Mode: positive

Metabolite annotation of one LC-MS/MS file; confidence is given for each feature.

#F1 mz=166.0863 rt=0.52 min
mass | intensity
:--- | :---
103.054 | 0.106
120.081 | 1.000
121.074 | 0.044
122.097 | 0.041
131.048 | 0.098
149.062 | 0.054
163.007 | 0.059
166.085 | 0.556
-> C9H11NO2, seen as [M+H]+. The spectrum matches Phenylalanine, NC(Cc1ccccc1)C(=O)O (MSI level 2).
Assigned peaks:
- 166.085 = C9H12NO2+ (precursor)
- 120.081 = C8H10N+ (loss of CH2O2)
- 103.054 = C8H7+ (loss of CH5NO2)

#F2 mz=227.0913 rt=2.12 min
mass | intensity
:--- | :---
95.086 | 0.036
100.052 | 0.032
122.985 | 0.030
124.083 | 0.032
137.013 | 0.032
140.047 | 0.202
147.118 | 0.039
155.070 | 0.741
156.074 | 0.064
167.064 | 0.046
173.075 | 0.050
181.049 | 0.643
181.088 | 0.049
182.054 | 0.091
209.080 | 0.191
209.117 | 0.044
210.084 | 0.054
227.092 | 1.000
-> C11H15O5+; most likely C11H14O5 as [M+H]+. No structure assigned. Likely class: Organooxygen compounds. Estimated probability 0.96.
Possible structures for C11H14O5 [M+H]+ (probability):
- 33% COc1cc(C(=O)CCO)cc(OC)c1O
- 15% 3-hydroxy-1-(2-hydroxy-4,5-dimethoxyphenyl)propan-1-one, COc1cc(O)c(C(=O)CCO)cc1OC
- 6% 3-hydroxy-1-(3-hydroxy-4,5-dimethoxyphenyl)propan-1-one, COc1cc(C(=O)CCO)cc(O)c1OC
- 3% 3-hydroxy-1-(2-hydroxy-4,6-dimethoxyphenyl)propan-1-one, COc1cc(O)c(C(=O)CCO)c(OC)c1
- 43% something else
Assigned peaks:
- 227.092 = C11H15O5+ (precursor)
- 209.080 = C11H13O4+ (loss of H2O)
- 181.049 = C9H9O4+ (loss of C2H6O)
- 155.070 = C8H11O3+ (loss of C3H4O2)
- 140.047 = C7H8O3+•
- 95.086 = C7H11+

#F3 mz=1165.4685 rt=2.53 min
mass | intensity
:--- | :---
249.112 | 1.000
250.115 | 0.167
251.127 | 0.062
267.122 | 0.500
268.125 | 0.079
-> Composition C56H77O26+; not identified further. Likely class: Lignan glycosides. Estimated probability 1.00.
Possible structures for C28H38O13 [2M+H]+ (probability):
- 30% Lyoniresinol 9'-glucoside, COc1cc(C2c3c(cc(OC)c(O)c3OC)CC(CO)C2COC2OC(CO)C(O)C(O)C2O)cc(OC)c1O
- 12% Lyoniresinol 9-glucoside, COc1cc(C2c3c(cc(OC)c(O)c3OC)CC(COC3OC(CO)C(O)C(O)C3O)C2CO)cc(OC)c1O
- 3% COc1cc(C2c3c(cc(OC)c(OC)c3O)CC(COC3OC(CO)C(O)C(O)C3O)C2CO)cc(O)c1OC
- 55% something else
Assigned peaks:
- 267.122 = C14H19O5+
- 251.127 = C14H19O4+
- 249.112 = C14H17O4+

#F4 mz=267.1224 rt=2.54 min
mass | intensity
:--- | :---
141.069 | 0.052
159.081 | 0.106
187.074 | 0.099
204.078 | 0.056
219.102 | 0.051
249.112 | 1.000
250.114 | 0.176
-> Composition C14H19O5+; not identified further. Estimated probability 1.00.
Assigned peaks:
- 249.112 = C14H17O4+ (loss of H2O)
- 219.102 = C13H15O3+ (loss of CH4O2)
- 187.074 = C12H11O2+ (loss of C2H8O3)
- 159.081 = C11H11O+
- 141.069 = C11H9+

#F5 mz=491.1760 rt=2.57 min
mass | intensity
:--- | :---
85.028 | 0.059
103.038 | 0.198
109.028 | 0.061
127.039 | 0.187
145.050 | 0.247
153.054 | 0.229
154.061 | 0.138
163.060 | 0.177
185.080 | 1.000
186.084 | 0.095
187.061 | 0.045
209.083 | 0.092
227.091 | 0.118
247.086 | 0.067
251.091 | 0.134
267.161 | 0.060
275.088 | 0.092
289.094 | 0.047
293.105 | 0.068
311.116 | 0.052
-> C21H31O13+; most likely C21H30O13 as [M+H]+. No structure assigned. Likely class: Saccharolipids. Estimated probability 0.96.
Possible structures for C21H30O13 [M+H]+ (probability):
- 21% COc1cc(OC2OC(COC(=O)CC(C)(O)CC(=O)O)C(O)C(O)C2O)cc(OC)c1OC (in silico)
- 79% something else
Assigned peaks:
- 251.091 = C13H15O5+
- 227.091 = C11H15O5+
- 185.080 = C9H13O4+
- 163.060 = C6H11O5+
- 153.054 = C8H9O3+
- 145.050 = C6H9O4+
- 127.039 = C6H7O3+
- 109.028 = C6H5O2+
- 103.038 = C4H7O3+
- 85.028 = C4H5O2+

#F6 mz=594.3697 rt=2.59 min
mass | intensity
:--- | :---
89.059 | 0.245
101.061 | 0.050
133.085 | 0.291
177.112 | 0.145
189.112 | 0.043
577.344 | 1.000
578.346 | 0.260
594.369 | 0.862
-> C25H56NO14+; most likely C25H52O14 as [M+NH4]+. No structure assigned. Likely class: Glycerolipids. Estimated probability 0.93.
Possible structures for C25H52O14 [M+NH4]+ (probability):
- 6% OCCOCCOCCOCCOCCOCCOCC(O)COCCOCCOCCOCCOCCO (in silico)
- 4% OCCOCCOCCOCCOCCOCCOCCOCC(O)COCCOCCOCCOCCO (in silico)
- 90% something else
Assigned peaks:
- 594.369 = C25H56NO14+ (precursor)
- 577.344 = C25H53O14+ (loss of NH3)
- 189.112 = C9H17O4+
- 177.112 = C8H17O4+
- 133.085 = C6H13O3+
- 89.059 = C4H9O2+

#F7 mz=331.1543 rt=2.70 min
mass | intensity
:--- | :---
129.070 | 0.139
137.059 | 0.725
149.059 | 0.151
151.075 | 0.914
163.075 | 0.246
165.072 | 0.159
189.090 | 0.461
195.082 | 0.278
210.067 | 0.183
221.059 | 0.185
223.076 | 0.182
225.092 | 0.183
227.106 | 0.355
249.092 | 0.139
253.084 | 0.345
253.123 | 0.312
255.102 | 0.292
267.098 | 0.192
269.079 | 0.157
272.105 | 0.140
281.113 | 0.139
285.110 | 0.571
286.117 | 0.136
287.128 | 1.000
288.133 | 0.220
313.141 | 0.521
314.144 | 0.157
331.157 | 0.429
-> Composition C19H23O5+; not identified further. Estimated probability 1.00.
Assigned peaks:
- 331.157 = C19H23O5+ (precursor)
- 313.141 = C19H21O4+ (loss of H2O)
- 287.128 = C17H19O4+ (loss of C2H4O)
- 285.110 = C17H17O4+ (loss of C2H6O)
- 269.079 = C16H13O4+ (loss of C3H10O)
- 255.102 = C16H15O3+ (loss of C3H8O2)
- 253.123 = C17H17O2+ (loss of C2H6O3)
- 253.084 = C16H13O3+ (loss of C3H10O2)
- 227.106 = C15H15O2+
- 210.067 = C14H10O2+•
- 189.090 = C12H13O2+
- 163.075 = C10H11O2+
- 151.075 = C9H11O2+
- 149.059 = C9H9O2+
- 137.059 = C8H9O2+
- 129.070 = C10H9+

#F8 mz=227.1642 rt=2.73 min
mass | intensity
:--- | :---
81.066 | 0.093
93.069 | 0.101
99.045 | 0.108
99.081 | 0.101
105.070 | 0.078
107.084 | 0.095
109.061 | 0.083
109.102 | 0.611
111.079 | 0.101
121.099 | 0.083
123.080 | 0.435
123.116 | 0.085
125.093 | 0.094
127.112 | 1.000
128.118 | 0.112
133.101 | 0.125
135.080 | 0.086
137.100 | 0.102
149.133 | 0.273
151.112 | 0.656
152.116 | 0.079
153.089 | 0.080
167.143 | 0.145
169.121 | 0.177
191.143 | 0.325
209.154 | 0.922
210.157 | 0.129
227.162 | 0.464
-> C13H23O3+; most likely C13H22O3 as [M+H]+. No structure assigned. Estimated probability 0.89.
Possible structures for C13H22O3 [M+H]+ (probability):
- 19% 6,6-dimethyl-2,5,10-undecanetrione, CC(=O)CCCC(C)(C)C(=O)CCC(C)=O
- 81% something else
Assigned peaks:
- 227.162 = C13H23O3+ (precursor)
- 209.154 = C13H21O2+ (loss of H2O)
- 191.143 = C13H19O+ (loss of 2 H2O)
- 167.143 = C11H19O+ (loss of C2H4O2)
- 151.112 = C10H15O+ (loss of C3H8O2)
- 149.133 = C11H17+ (loss of C2H6O3)
- 133.101 = C10H13+ (loss of C3H10O3)
- 127.112 = C8H15O+
- 123.116 = C9H15+
- 123.080 = C8H11O+
- 111.079 = C7H11O+
- 109.102 = C8H13+
- 105.070 = C8H9+
- 99.081 = C6H11O+
- 93.069 = C7H9+

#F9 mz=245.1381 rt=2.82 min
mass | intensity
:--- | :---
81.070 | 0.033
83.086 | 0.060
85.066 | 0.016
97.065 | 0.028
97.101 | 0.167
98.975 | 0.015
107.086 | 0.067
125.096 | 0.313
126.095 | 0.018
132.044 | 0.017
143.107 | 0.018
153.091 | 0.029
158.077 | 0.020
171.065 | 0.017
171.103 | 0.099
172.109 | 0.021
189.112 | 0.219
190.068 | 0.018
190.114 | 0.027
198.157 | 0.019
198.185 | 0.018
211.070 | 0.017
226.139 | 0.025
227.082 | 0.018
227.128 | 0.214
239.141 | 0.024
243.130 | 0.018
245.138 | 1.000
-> Composition C12H21O5+; not identified further. Estimated probability 0.96.
Assigned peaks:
- 245.138 = C12H21O5+ (precursor)
- 227.128 = C12H19O4+ (loss of H2O)
- 189.112 = C9H17O4+ (loss of C3H4O)
- 171.065 = C8H11O4+ (loss of C4H10O)
- 153.091 = C9H13O2+ (loss of C3H8O3)
- 143.107 = C8H15O2+
- 125.096 = C8H13O+
- 107.086 = C8H11+
- 97.101 = C7H13+
- 97.065 = C6H9O+
- 83.086 = C6H11+
- 81.070 = C6H9+

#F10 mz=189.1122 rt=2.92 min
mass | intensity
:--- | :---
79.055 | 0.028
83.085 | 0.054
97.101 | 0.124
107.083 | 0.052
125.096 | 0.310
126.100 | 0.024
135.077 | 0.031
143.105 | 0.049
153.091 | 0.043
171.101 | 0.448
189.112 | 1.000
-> C9H16O4, seen as [M+H]+. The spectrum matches Azelaic acid, O=C(O)CCCCCCCC(=O)O (MSI level 2). Lipid shorthand: FA 9:1;O2.
Assigned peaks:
- 189.112 = C9H17O4+ (precursor)
- 171.101 = C9H15O3+ (loss of H2O)
- 153.091 = C9H13O2+ (loss of 2 H2O)
- 125.096 = C8H13O+ (loss of CH2O2 + H2O)
- 97.101 = C7H13+ (loss of C2H4O4)
- 83.085 = C6H11+

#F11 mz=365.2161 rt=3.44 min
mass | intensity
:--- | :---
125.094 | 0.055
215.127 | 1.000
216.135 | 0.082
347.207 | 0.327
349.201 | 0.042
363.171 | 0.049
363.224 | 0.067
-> C17H33O8+; most likely C17H32O8 as [M+H]+. No structure assigned. Estimated probability 0.94.
Possible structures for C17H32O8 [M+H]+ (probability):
- 20% O=C(O)CCCCCCCC(=O)OCCOCCOCCOCCO (in silico)
- 3% bis[2-(2-hydroxyethoxy)ethyl] nonanedioate, O=C(CCCCCCCC(=O)OCCOCCO)OCCOCCO
- 77% something else
Assigned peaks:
- 347.207 = C17H31O7+ (loss of H2O)
- 215.127 = C11H19O4+

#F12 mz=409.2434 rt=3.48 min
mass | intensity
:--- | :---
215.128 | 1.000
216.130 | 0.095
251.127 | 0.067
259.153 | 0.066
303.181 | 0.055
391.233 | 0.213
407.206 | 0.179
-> C19H37O9+; most likely C19H36O9 as [M+H]+. No structure assigned. Estimated probability 0.92.
Possible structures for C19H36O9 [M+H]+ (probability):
- 20% O=C(O)CCCCCCCC(=O)OCCOCCOCCOCCOCCO (in silico)
- 80% something else
Assigned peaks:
- 391.233 = C19H35O8+ (loss of H2O)
- 303.181 = C15H27O6+
- 259.153 = C13H23O5+
- 215.128 = C11H19O4+

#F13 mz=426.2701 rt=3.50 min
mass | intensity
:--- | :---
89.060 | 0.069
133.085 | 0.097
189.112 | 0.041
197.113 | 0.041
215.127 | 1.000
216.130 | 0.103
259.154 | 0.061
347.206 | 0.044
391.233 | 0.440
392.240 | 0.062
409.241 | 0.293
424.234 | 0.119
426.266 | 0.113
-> C19H40NO9+; most likely C19H36O9 as [M+NH4]+. No structure assigned. Estimated probability 0.96.
Possible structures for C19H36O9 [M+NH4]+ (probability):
- 19% O=C(O)CCCCCCCC(=O)OCCOCCOCCOCCOCCO (in silico)
- 81% something else
Assigned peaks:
- 426.266 = C19H40NO9+ (precursor)
- 409.241 = C19H37O9+ (loss of NH3)
- 391.233 = C19H35O8+ (loss of H2O + NH3)
- 347.206 = C17H31O7+ (loss of C2H9NO2)
- 215.127 = C11H19O4+
- 189.112 = C9H17O4+
- 133.085 = C6H13O3+
- 89.060 = C4H9O2+

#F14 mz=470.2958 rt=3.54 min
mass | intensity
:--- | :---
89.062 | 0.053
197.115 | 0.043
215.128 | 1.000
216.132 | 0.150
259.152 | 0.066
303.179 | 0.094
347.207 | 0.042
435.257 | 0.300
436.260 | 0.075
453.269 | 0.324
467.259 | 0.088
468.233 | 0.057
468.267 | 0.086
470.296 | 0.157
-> C21H44NO10+; most likely C21H40O10 as [M+NH4]+. No structure assigned. Estimated probability 0.93.
Possible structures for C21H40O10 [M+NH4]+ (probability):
- 17% O=C(O)CCCCCCCC(=O)OCCOCCOCCOCCOCCOCCO (in silico)
- 83% something else
Assigned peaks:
- 470.296 = C21H44NO10+ (precursor)
- 453.269 = C21H41O10+ (loss of NH3)
- 435.257 = C21H39O9+ (loss of H2O + NH3)
- 215.128 = C11H19O4+

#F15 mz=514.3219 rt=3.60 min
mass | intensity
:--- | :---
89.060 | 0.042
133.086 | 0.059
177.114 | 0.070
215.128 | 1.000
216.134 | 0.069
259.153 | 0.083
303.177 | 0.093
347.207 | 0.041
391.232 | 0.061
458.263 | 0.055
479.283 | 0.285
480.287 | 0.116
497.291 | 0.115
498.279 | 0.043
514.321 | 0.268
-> C23H48NO11+; most likely C23H44O11 as [M+NH4]+. No structure assigned. Estimated probability 0.90.
Possible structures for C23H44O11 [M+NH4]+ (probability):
- 20% O=C(O)CCCCCCCC(=O)OCCOCCOCCOCCOCCOCCOCCO (in silico)
- 80% something else
Assigned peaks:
- 514.321 = C23H48NO11+ (precursor)
- 479.283 = C23H43O10+ (loss of H2O + NH3)
- 259.153 = C13H23O5+
- 215.128 = C11H19O4+
- 133.086 = C6H13O3+
- 89.060 = C4H9O2+

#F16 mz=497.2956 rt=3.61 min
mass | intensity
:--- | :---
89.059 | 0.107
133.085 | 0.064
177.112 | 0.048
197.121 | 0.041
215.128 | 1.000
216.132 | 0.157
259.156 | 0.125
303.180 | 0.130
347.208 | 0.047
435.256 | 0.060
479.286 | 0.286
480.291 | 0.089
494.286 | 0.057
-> C23H45O11+; most likely C23H44O11 as [M+H]+. No structure assigned. Estimated probability 0.93.
Possible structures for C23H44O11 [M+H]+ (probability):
- 17% O=C(O)CCCCCCCC(=O)OCCOCCOCCOCCOCCOCCOCCO (in silico)
- 83% something else
Assigned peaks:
- 479.286 = C23H43O10+ (loss of H2O)
- 435.256 = C21H39O9+ (loss of C2H6O2)
- 303.180 = C15H27O6+
- 215.128 = C11H19O4+
- 177.112 = C8H17O4+
- 133.085 = C6H13O3+
- 89.059 = C4H9O2+

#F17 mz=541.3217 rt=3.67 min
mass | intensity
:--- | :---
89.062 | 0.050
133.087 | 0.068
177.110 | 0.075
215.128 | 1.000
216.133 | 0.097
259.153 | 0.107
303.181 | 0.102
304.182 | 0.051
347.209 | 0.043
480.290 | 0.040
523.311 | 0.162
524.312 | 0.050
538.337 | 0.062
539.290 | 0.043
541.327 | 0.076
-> C25H49O12+; most likely C25H48O12 as [M+H]+. No structure assigned. Estimated probability 0.93.
Possible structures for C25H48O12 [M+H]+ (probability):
- 19% O=C(O)CCCCCCCC(=O)OCCOCCOCCOCCOCCOCCOCCOCCO (in silico)
- 81% something else
Assigned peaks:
- 541.327 = C25H49O12+ (precursor)
- 523.311 = C25H47O11+ (loss of H2O)
- 303.181 = C15H27O6+
- 259.153 = C13H23O5+
- 215.128 = C11H19O4+
- 133.087 = C6H13O3+

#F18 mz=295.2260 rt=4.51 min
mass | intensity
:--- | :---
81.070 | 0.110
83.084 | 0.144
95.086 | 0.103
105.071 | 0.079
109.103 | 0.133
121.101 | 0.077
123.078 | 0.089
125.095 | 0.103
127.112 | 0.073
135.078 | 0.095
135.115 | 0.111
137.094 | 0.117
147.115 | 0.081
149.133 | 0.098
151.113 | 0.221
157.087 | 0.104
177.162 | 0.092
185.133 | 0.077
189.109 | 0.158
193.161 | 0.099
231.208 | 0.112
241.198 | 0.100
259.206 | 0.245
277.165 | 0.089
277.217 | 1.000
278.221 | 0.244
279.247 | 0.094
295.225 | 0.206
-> Composition C18H31O3+; not identified further. Estimated probability 1.00.
Assigned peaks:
- 295.225 = C18H31O3+ (precursor)
- 277.217 = C18H29O2+ (loss of H2O)
- 259.206 = C18H27O+ (loss of 2 H2O)
- 149.133 = C11H17+
- 127.112 = C8H15O+
- 125.095 = C8H13O+
- 121.101 = C9H13+
- 95.086 = C7H11+
- 81.070 = C6H9+

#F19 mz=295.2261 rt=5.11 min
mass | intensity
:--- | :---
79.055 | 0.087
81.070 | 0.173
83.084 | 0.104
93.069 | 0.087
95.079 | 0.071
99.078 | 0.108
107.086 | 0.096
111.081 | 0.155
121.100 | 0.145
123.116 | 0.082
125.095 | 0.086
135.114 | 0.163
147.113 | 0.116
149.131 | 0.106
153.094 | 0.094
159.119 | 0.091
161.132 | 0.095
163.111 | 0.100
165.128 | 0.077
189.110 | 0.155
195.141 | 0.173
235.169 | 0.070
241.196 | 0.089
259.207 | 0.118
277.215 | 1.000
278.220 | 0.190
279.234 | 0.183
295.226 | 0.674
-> Composition C18H31O3+; not identified further. Estimated probability 1.00.
Assigned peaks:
- 295.226 = C18H31O3+ (precursor)
- 277.215 = C18H29O2+ (loss of H2O)
- 235.169 = C15H23O2+ (loss of C3H8O)
- 165.128 = C11H17O+
- 163.111 = C11H15O+
- 161.132 = C12H17+
- 123.116 = C9H15+
- 121.100 = C9H13+
- 111.081 = C7H11O+
- 107.086 = C8H11+
- 93.069 = C7H9+
- 81.070 = C6H9+
- 79.055 = C6H7+

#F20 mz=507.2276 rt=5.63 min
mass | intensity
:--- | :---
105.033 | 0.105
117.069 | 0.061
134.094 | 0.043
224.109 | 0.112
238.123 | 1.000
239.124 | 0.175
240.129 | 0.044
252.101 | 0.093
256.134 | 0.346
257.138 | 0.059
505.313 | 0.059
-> [M+H]+ of Asperphenamate (C32H30N2O4); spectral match. O=C(NC(COC(=O)C(Cc1ccccc1)NC(=O)c1ccccc1)Cc1ccccc1)c1ccccc1. Class: Organic acids and derivatives > Carboxylic acids and derivatives.
Assigned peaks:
- 256.134 = C16H18NO2+
- 252.101 = C16H14NO2+
- 238.123 = C16H16NO+ (piece *CC(Cc1ccccc1)NC(=O)c1ccccc1)
- 105.033 = C7H5O+ benzoyl

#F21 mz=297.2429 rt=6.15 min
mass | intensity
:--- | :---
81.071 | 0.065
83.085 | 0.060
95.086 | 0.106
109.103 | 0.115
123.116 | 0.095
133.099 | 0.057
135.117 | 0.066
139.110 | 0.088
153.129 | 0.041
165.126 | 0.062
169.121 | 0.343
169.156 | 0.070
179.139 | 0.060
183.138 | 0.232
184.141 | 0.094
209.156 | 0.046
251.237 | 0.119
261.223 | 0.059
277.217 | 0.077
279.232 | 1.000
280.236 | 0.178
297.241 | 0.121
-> Composition C18H33O3+; not identified further. Estimated probability 1.00.
Assigned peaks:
- 297.241 = C18H33O3+ (precursor)
- 279.232 = C18H31O2+ (loss of H2O)
- 251.237 = C17H31O+ (loss of CH2O2)
- 183.138 = C11H19O2+
- 169.121 = C10H17O2+
- 165.126 = C11H17O+
- 135.117 = C10H15+
- 123.116 = C9H15+
- 83.085 = C6H11+

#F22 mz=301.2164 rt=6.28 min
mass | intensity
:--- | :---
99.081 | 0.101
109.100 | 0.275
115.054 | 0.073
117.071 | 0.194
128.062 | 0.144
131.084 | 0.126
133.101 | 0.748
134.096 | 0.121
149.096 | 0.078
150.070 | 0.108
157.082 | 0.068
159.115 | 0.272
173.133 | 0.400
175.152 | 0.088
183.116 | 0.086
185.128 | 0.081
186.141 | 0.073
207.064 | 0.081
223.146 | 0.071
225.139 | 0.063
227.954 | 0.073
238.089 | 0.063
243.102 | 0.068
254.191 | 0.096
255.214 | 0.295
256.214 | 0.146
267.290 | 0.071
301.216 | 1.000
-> Composition C20H29O2+; not identified further. Likely class: Prenol lipids. Estimated probability 1.00.
Assigned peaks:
- 301.216 = C20H29O2+ (precursor)
- 183.116 = C14H15+
- 173.133 = C13H17+
- 149.096 = C10H13O+
- 133.101 = C10H13+
- 128.062 = C10H8+•
- 115.054 = C9H7+
- 109.100 = C8H13+
- 99.081 = C6H11O+

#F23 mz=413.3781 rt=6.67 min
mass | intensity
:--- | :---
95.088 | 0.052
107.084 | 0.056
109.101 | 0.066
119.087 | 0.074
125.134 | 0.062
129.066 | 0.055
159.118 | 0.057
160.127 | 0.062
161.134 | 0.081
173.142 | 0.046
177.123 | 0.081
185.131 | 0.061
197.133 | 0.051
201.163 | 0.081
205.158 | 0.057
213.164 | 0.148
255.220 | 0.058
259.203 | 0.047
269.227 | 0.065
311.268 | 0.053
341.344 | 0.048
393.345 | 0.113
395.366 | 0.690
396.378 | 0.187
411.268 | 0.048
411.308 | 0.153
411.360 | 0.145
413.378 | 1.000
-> Composition C29H49O+; not identified further. Likely class: Steroids and steroid derivatives. Estimated probability 0.99.
Possible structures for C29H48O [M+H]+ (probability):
- 25% 24-Methylenelophenol, C=C(CCC(C)C1CCC2C3=CCC4C(C)C(O)CCC4(C)C3CCC21C)C(C)C
- 7% 4alpha-Methylfecosterol, C=C(CCC(C)C1CCC2C3=C(CCC21C)C1(C)CCC(O)C(C)C1CC3)C(C)C
- 6% CC(C)CCCC(C)C1CCC2C3=CC=C4CCC(O)CCC4(C)C(CCC21C)C3
- 62% something else
Assigned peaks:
- 413.378 = C29H49O+ (precursor)
- 395.366 = C29H47+ (loss of H2O)
- 213.164 = C16H21+
- 205.158 = C14H21O+
- 201.163 = C15H21+
- 109.101 = C8H13+

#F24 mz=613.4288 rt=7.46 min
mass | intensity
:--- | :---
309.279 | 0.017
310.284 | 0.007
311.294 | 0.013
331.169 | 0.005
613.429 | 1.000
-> C32H62NaO9+; most likely C32H62O9 as [M+Na]+. No structure assigned. Likely class: Fatty Acyls. Estimated probability 0.91.
Possible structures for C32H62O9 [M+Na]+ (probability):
- 20% CCCCCCCCC=CCCCCCCCC(=O)OCCOCCOCCOCCOCCOCCOCCO (in silico)
- 80% something else
Assigned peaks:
- 613.429 = C32H62NaO9+ (precursor)
- 311.294 = C20H39O2+
- 309.279 = C20H37O2+

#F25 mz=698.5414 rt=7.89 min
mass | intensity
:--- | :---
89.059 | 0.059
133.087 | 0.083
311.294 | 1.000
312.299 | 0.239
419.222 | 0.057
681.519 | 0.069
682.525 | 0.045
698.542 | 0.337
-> Composition C36H76NO11+; not identified further. This ion alone may not settle the call. Estimated probability 0.90.
Assigned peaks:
- 698.542 = C36H76NO11+ (precursor)
- 311.294 = C20H39O2+
- 89.059 = C4H9O2+
